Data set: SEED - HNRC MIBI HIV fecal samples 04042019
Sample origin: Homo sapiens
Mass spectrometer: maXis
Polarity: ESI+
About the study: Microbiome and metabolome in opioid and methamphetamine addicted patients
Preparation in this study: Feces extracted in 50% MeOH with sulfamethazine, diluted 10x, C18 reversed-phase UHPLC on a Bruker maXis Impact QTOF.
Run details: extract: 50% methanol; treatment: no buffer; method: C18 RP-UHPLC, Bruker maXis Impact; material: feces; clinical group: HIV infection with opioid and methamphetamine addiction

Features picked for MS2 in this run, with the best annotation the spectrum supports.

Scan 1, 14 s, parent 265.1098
81.043, 0.100 C4H5N2+ loss of C8H12N2OS; 98.973, 0.021; 110.973, 0.014; 113.027, 0.024; 122.069, 1.000 C6H8N3+ from *Cc1cnc(C)[nH]c1=N; 123.072, 0.052; 126.035, 0.025 C6H8NS+ loss of C6H9N3O; 144.045, 0.450 C6H10NOS+ loss of C6H7N3; 145.048, 0.026; 146.041, 0.020
Call: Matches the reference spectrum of Thiamine. Formula C12H17N4OS, ion [M]+, structure Cc1ncc(C[n+]2csc(CCO)c2C)c(=N)[nH]1. Belongs to Diazines.

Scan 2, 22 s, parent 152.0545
80.020, 0.062; 107.033, 0.082 C4H3N4+ loss of CH3NO; 108.042, 0.308; 110.033, 0.374 C4H4N3O+ loss of CH2N2; 110.058, 0.089; 122.058, 0.105; 135.028, 1.000 C5H3N4O+ loss of NH3; 136.029, 0.108; 150.090, 0.167; 152.055, 0.229 C5H6N5O+ precursor
Call: Ion formula C5H6N5O+; adduct and structure open. Class: Imidazopyrimidines.

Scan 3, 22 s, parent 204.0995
107.071, 0.248; 108.076, 0.032; 134.058, 0.048 C8H8NO+ loss of C4H6O; 144.079, 0.131 C10H10N+ loss of C2H4O2; 146.095, 0.034 C10H12N+ loss of C2H2O2; 158.094, 0.180 C11H12N+ loss of CH2O2; 159.101, 0.063; 186.088, 0.096 C12H12NO+ loss of H2O; 187.097, 0.082; 204.100, 1.000 C12H14NO2+ precursor
Call: Ion formula C12H14NO2+; adduct and structure open.
Structure candidates for C12H13NO2 [M+H]+, most likely first: Cc1ccc(Cc2ccc(CO)o2)cn1 (in silico) 11%; other 89%

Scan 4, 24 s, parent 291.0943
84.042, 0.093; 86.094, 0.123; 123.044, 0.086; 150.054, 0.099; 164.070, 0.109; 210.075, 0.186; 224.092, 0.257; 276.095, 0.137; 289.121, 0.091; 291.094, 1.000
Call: No annotation.

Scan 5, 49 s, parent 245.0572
80.047, 0.126; 108.042, 0.094; 114.035, 0.187 C5H8NS+ loss of C4H5NO4; 115.036, 0.065; 123.042, 0.120 C7H7O2+ loss of C2H6N2O2S; 130.039, 0.103; 142.030, 1.000 C6H8NOS+ loss of C3H5NO3; 143.032, 0.098; 144.026, 0.054; 170.024, 0.069 C7H8NO2S+ loss of C2H5NO2
Call: C9H13N2O4S+; most likely C9H12N2O4S as [M+H]+. No structure assigned. Class: Carboxylic acids and derivatives.
Structure candidates for C9H12N2O4S [M+H]+, most likely first: O=C(O)CNC(=O)C1CSC2CCC(=O)N21 (in silico) 10%; O=C(O)CNC(=O)C12CCC(=O)N1CCS2 (in silico) 5%; other 85%
